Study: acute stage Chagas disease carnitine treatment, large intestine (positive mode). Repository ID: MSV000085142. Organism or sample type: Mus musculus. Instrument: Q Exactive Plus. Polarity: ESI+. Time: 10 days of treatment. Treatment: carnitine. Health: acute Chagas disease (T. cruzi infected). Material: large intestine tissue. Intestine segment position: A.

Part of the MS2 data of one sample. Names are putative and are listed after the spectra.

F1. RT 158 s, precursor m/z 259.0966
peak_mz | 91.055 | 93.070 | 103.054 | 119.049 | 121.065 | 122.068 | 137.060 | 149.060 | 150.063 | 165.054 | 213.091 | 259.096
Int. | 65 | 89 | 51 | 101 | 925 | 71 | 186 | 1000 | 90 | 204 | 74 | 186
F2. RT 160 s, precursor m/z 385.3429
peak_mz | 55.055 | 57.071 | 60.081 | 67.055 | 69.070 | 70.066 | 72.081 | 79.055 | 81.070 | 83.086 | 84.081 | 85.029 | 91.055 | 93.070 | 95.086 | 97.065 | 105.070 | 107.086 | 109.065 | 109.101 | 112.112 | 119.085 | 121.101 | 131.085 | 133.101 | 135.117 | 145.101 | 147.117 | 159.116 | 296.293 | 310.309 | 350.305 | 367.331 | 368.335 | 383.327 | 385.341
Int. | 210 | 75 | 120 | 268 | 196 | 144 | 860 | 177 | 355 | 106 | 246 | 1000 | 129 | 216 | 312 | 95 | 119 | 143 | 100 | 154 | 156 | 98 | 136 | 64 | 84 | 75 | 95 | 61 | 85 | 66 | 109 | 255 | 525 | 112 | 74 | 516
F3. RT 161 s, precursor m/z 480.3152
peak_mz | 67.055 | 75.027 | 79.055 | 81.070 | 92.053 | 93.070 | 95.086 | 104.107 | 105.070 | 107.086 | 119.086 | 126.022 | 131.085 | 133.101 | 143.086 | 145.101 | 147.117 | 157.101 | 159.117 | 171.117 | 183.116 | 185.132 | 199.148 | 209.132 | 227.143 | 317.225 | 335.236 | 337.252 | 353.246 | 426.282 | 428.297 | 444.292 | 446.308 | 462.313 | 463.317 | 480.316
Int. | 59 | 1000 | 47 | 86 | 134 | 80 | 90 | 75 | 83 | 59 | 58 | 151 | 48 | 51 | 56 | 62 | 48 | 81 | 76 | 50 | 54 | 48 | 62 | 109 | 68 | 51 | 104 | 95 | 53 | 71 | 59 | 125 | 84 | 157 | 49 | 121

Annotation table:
F1 (259.0966): Ion formula C15H15O4+; adduct and structure open. Class: Stilbenes.
Assigned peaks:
- 259.096: C15H15O4+ precursor
- 213.091: C14H13O2+ loss of CH2O2
- 165.054: C9H9O3+ loss of C6H6O
- 149.060: C9H9O2+
- 137.060: C8H9O2+
- 121.065: C8H9O+
- 119.049: C8H7O+
- 103.054: C8H7+
- 93.070: C7H9+
- 91.055: C7H7+
F2 (385.3429): C22H45N2O3+; most likely C22H44N2O3 as [M+H]+. No structure assigned. Class: Fatty Acyls.
Assigned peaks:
- 385.341: C22H45N2O3+ precursor
- 367.331: C22H43N2O2+ loss of H2O
- 350.305: C22H40NO2+ loss of H2O + NH3
- 310.309: C20H40NO+ loss of C2H5NO2
- 159.116: C12H15+
- 147.117: C11H15+
- 145.101: C11H13+
- 135.117: C10H15+
- 133.101: C10H13+
- 131.085: C10H11+
- 121.101: C9H13+
- 119.085: C9H11+
- 112.112: C7H14N+
- 109.101: C8H13+
- 109.065: C7H9O+
- 107.086: C8H11+
- 105.070: C8H9+
- 97.065: C6H9O+
- 95.086: C7H11+
- 93.070: C7H9+
- 91.055: C7H7+
- 85.029: C4H5O2+
- 84.081: C5H10N+
- 83.086: C6H11+
- 81.070: C6H9+
- 79.055: C6H7+
- 72.081: C4H10N+
- 70.066: C4H8N+
- 69.070: C5H9+
- 67.055: C5H7+
- 60.081: C3H10N+
- 57.071: C4H9+
- 55.055: C4H7+
F3 (480.3152): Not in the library, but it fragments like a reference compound (CSCCNC1CCC2(C)C(C1)CC(O)C1C2CC(O)C2(C)C(C(C)CCC(=O)O)CCC12) offset by -2.0157 = -H2. 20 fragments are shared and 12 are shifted. Formula C27H45NO4S, [M+H]+. The formula is firmer than the structure.
Assigned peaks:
- 480.316: C27H46NO4S+ precursor
- 444.292: C27H42NO2S+ loss of 2 H2O
- 337.252: C24H33O+
- 335.236: C24H31O+
- 317.225: C24H29+
- 227.143: C16H19O+
- 209.132: C16H17+
- 199.148: C15H19+
- 185.132: C14H17+
- 183.116: C14H15+
- 171.117: C13H15+
- 159.117: C12H15+
- 157.101: C12H13+
- 147.117: C11H15+
- 145.101: C11H13+
- 143.086: C11H11+
- 133.101: C10H13+
- 131.085: C10H11+
- 119.086: C9H11+
- 107.086: C8H11+
- 105.070: C8H9+
- 95.086: C7H11+
- 93.070: C7H9+
- 92.053: C3H10NS+
- 81.070: C6H9+
- 79.055: C6H7+
- 75.027: C3H7S+
- 67.055: C5H7+
